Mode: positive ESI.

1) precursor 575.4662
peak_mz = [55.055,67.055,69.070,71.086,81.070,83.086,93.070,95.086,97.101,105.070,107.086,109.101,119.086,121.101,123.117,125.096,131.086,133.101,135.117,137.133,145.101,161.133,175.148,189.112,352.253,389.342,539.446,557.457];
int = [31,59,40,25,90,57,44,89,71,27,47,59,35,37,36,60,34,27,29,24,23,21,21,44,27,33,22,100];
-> Tentative composition C36H63O5+. Retention time: 369 s.
Peak assignments: 55.055 C4H7+; 67.055 C5H7+; 69.070 C5H9+; 71.086 C5H11+; 81.070 C6H9+; 83.086 C6H11+; 93.070 C7H9+; 95.086 C7H11+; 97.101 C7H13+; 105.070 C8H9+; 107.086 C8H11+; 109.101 C8H13+; 119.086 C9H11+; 123.117 C9H15+; 125.096 C8H13O+; 131.086 C10H11+; 133.101 C10H13+; 135.117 C10H15+; 137.133 C10H17+; 145.101 C11H13+; 161.133 C12H17+; 175.148 C13H19+; 189.112 C9H17O4+; 389.342 C26H45O2+; 539.446 C36H59O3+ loss of 2 H2O; 557.457 C36H61O4+ loss of H2O

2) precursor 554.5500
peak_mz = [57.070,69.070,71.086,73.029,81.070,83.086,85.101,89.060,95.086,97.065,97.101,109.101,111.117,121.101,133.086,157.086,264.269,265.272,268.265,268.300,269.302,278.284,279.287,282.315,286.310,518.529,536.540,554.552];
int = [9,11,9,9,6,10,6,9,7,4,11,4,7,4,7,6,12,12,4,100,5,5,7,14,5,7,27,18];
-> Tentative composition C35H72NO3+. Retention time: 371 s.
Peak assignments: 57.070 C4H9+; 69.070 C5H9+; 71.086 C5H11+; 73.029 C3H5O2+; 81.070 C6H9+; 83.086 C6H11+; 85.101 C6H13+; 95.086 C7H11+; 97.065 C6H9O+; 97.101 C7H13+; 109.101 C8H13+; 111.117 C8H15+; 157.086 C8H13O3+; 264.269 C18H34N+; 268.300 C18H38N+; 278.284 C19H36N+; 282.315 C19H40N+; 286.310 C18H40NO+; 518.529 C35H68NO+ loss of 2 H2O; 536.540 C35H70NO2+ loss of H2O; 554.552 C35H72NO3+ precursor

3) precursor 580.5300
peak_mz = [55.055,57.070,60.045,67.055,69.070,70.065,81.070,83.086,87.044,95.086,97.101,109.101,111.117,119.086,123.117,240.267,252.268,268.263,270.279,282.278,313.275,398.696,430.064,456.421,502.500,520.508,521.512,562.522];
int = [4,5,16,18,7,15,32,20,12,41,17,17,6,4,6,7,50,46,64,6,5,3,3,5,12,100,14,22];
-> Tentative composition C36H70NO4+. Retention time: 386 s.
Peak assignments: 55.055 C4H7+; 57.070 C4H9+; 60.045 C2H6NO+; 67.055 C5H7+; 69.070 C5H9+; 70.065 C4H8N+; 81.070 C6H9+; 83.086 C6H11+; 87.044 C4H7O2+; 95.086 C7H11+; 97.101 C7H13+; 109.101 C8H13+; 111.117 C8H15+; 123.117 C9H15+; 252.268 C17H34N+; 268.263 C17H34NO+; 270.279 C17H36NO+; 282.278 C18H36NO+; 313.275 C19H37O3+; 502.500 C34H64NO+ loss of C2H6O3; 520.508 C34H66NO2+ loss of C2H4O2; 562.522 C36H68NO3+ loss of H2O

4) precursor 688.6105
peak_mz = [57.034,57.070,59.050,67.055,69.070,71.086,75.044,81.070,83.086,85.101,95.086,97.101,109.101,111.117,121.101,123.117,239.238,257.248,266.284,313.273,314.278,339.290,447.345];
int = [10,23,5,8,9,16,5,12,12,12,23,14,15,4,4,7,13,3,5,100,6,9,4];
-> C40H82NO7+; most likely C40H78O7 as [M+NH4]+. No structure assigned. Retention time: 388 s.
Ranked candidates for C40H78O7 [M+NH4]+: CCCCCCCCCCCCCCCCCC(=O)OCC(O)COCC(O)COC(=O)CCCCCCCCCCCCCCC (in silico) (0.06); CCCCCCCCCCCCCCCCCC(=O)OCC(COC(=O)CCCCCCCCCCCCCCC)OCC(O)CO (0.04); CCCCCCCCCCCCCCCCCC(=O)OCC(CO)OC(CO)COC(=O)CCCCCCCCCCCCCCC (0.04); none of these (0.86)
Peak assignments: 57.034 C3H5O+; 57.070 C4H9+; 59.050 C3H7O+; 67.055 C5H7+; 69.070 C5H9+; 71.086 C5H11+; 75.044 C3H7O2+; 81.070 C6H9+; 83.086 C6H11+; 85.101 C6H13+; 95.086 C7H11+; 97.101 C7H13+; 109.101 C8H13+; 111.117 C8H15+; 123.117 C9H15+; 239.238 C16H31O+; 266.284 C18H36N+; 313.273 C19H37O3+; 339.290 C21H39O3+

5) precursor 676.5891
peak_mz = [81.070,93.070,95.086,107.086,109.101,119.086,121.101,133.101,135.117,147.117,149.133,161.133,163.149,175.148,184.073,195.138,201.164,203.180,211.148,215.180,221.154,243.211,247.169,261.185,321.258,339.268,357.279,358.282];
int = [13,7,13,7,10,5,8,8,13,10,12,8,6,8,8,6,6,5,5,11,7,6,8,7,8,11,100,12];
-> C42H78NO5+; most likely C42H74O5 as [M+NH4]+. No structure assigned. Class: Steroids and steroid derivatives. Retention time: 394 s.
Ranked candidates for C42H74O5 [M+NH4]+: CCCCCCCCCCCCCCCCCC(=O)OC1CCC2(C)C(C1)CC(O)C1C2CCC2(C)C(C(C)CCC(=O)O)CCC12 (in silico) (0.07); CCCCCCCCCCCCCCCCCC(=O)OC1CCC2(C)C(CCC3C2CC(O)C2(C)C(C(C)CCC(=O)O)CCC32)C1 (0.04); CCCCCCCCCCCCCCCC(=O)OC1CCC2(C)C(CCC3C2CC(O)C2(C)C(C(C)CCC(=O)OCC)CCC32)C1 (in silico) (0.03); none of these (0.86)
Peak assignments: 81.070 C6H9+; 93.070 C7H9+; 95.086 C7H11+; 107.086 C8H11+; 109.101 C8H13+; 119.086 C9H11+; 133.101 C10H13+; 135.117 C10H15+; 147.117 C11H15+; 149.133 C11H17+; 161.133 C12H17+; 163.149 C12H19+; 175.148 C13H19+; 195.138 C12H19O2+; 201.164 C15H21+; 203.180 C15H23+; 211.148 C16H19+; 215.180 C16H23+; 221.154 C14H21O2+; 243.211 C18H27+; 247.169 C16H23O2+; 261.185 C17H25O2+; 321.258 C24H33+; 339.268 C24H35O+; 357.279 C24H37O2+

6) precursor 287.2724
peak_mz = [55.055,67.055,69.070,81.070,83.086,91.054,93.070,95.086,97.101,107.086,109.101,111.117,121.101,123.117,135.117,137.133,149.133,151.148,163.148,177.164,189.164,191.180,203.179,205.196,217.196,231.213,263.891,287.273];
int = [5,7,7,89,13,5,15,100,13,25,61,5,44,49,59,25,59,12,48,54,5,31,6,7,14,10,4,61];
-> Composition C21H35+; not identified further. Retention time: 394 s.
Peak assignments: 55.055 C4H7+; 67.055 C5H7+; 69.070 C5H9+; 81.070 C6H9+; 83.086 C6H11+; 91.054 C7H7+; 93.070 C7H9+; 95.086 C7H11+; 97.101 C7H13+; 107.086 C8H11+; 109.101 C8H13+; 111.117 C8H15+; 123.117 C9H15+; 135.117 C10H15+; 137.133 C10H17+; 149.133 C11H17+; 151.148 C11H19+; 163.148 C12H19+; 177.164 C13H21+; 189.164 C14H21+ loss of C7H14; 191.180 C14H23+ loss of C7H12; 203.179 C15H23+ loss of C6H12; 205.196 C15H25+ loss of C6H10; 217.196 C16H25+ loss of C5H10; 287.273 C21H35+ precursor

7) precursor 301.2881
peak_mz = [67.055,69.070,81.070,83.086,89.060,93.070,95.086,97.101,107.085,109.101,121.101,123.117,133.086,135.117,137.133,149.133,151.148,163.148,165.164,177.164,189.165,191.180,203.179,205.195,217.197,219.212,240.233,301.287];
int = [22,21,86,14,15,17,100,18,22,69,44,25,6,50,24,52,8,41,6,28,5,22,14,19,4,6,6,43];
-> Composition C22H37+; not identified further. Retention time: 394 s.
Peak assignments: 67.055 C5H7+; 69.070 C5H9+; 81.070 C6H9+; 83.086 C6H11+; 93.070 C7H9+; 95.086 C7H11+; 97.101 C7H13+; 107.085 C8H11+; 109.101 C8H13+; 123.117 C9H15+; 135.117 C10H15+; 137.133 C10H17+; 149.133 C11H17+; 151.148 C11H19+; 163.148 C12H19+; 165.164 C12H21+; 177.164 C13H21+; 189.165 C14H21+; 191.180 C14H23+; 203.179 C15H23+ loss of C7H14; 205.195 C15H25+ loss of C7H12; 217.197 C16H25+ loss of C6H12; 219.212 C16H27+ loss of C6H10; 301.287 C22H37+ precursor

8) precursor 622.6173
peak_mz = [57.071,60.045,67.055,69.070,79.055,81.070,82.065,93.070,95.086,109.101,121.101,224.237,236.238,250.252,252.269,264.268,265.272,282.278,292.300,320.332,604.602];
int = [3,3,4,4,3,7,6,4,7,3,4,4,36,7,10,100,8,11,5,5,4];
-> C40H80NO3+; most likely C40H79NO3 as [M+H]+. No structure assigned. Class: Sphingolipids. Retention time: 395 s.
Peak assignments: 69.070 C5H9+; 81.070 C6H9+; 82.065 C5H8N+; 95.086 C7H11+; 224.237 C15H30N+; 236.238 C16H30N+; 250.252 C17H32N+; 252.269 C17H34N+; 264.268 C18H34N+; 282.278 C18H36NO+; 292.300 C20H38N+; 320.332 C22H42N+

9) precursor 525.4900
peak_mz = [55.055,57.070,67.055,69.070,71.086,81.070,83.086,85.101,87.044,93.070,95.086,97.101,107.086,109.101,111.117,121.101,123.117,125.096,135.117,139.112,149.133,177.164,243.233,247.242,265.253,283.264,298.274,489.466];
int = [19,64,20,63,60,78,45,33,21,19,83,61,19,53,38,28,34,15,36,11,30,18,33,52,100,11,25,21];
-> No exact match. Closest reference: MG 24:1 ([M+H]+ 441.3938), shifted by +84.0939 (+C6H12). Ion C33H65O4+, neutral C33H64O4. The scaffold is a hypothesis. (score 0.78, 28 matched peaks). Retention time: 396 s.
Peak assignments: 55.055 C4H7+; 57.070 C4H9+; 67.055 C5H7+; 69.070 C5H9+; 71.086 C5H11+; 81.070 C6H9+; 83.086 C6H11+; 85.101 C6H13+; 93.070 C7H9+; 95.086 C7H11+; 97.101 C7H13+; 107.086 C8H11+; 109.101 C8H13+; 111.117 C8H15+; 123.117 C9H15+; 125.096 C8H13O+; 135.117 C10H15+; 139.112 C9H15O+; 149.133 C11H17+; 177.164 C13H21+; 247.242 C18H31+

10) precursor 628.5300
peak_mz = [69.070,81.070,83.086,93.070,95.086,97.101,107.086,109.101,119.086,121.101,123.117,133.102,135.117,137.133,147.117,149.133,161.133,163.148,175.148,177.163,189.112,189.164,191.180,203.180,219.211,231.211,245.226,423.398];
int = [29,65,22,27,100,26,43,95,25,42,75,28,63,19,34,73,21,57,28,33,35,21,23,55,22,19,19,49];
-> C40H70NO4+; most likely C40H66O4 as [M+NH4]+. No structure assigned. Retention time: 396 s.
Peak assignments: 69.070 C5H9+; 81.070 C6H9+; 83.086 C6H11+; 93.070 C7H9+; 95.086 C7H11+; 97.101 C7H13+; 107.086 C8H11+; 109.101 C8H13+; 119.086 C9H11+; 123.117 C9H15+; 133.102 C10H13+; 135.117 C10H15+; 137.133 C10H17+; 147.117 C11H15+; 149.133 C11H17+; 161.133 C12H17+; 163.148 C12H19+; 175.148 C13H19+; 177.163 C13H21+; 189.112 C9H17O4+; 189.164 C14H21+; 191.180 C14H23+; 203.180 C15H23+; 219.211 C16H27+; 231.211 C17H27+; 245.226 C18H29+; 423.398 C31H51+

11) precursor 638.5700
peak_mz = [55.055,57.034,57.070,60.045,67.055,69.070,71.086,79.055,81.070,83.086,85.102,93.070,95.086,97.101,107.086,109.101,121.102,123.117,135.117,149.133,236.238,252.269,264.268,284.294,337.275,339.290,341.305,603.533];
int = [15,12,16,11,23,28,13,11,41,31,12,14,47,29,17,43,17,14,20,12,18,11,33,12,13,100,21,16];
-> Composition C39H76NO5+; not identified further. Class: Glycerolipids. Retention time: 397 s.
Peak assignments: 55.055 C4H7+; 57.034 C3H5O+; 57.070 C4H9+; 67.055 C5H7+; 69.070 C5H9+; 71.086 C5H11+; 79.055 C6H7+; 81.070 C6H9+; 83.086 C6H11+; 85.102 C6H13+; 93.070 C7H9+; 95.086 C7H11+; 97.101 C7H13+; 107.086 C8H11+; 109.101 C8H13+; 123.117 C9H15+; 135.117 C10H15+; 149.133 C11H17+; 236.238 C16H30N+; 252.269 C17H34N+; 264.268 C18H34N+; 284.294 C18H38NO+; 337.275 C21H37O3+; 339.290 C21H39O3+; 341.305 C21H41O3+; 603.533 C39H71O4+ loss of H2O + NH3

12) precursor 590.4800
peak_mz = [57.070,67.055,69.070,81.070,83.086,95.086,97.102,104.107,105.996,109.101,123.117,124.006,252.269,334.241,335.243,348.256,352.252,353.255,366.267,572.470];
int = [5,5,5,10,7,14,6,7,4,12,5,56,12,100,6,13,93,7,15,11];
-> C33H67NO5S, [M+H]+: CCCCCCCCCCCCCCCC(O)C(CS(=O)(=O)O)NC(=O)CCCCCCCCCCCCCC or an isomer (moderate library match). The spectrum does not place double bonds or branches. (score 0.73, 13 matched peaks). Retention time: 460 s.
Peak assignments: 81.070 C6H9+; 95.086 C7H11+; 109.101 C8H13+; 123.117 C9H15+; 124.006 C2H6NO3S+; 252.269 C17H34N+; 334.241 C17H36NO3S+; 348.256 C18H38NO3S+; 352.252 C17H38NO4S+; 366.267 C18H40NO4S+; 572.470 C33H66NO4S+ loss of H2O

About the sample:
Mass spectrometer: Q Exactive
Method: C18 positive ESI, Q Exactive
Run type: blank
Study: Amerindians UrbanizationGradient
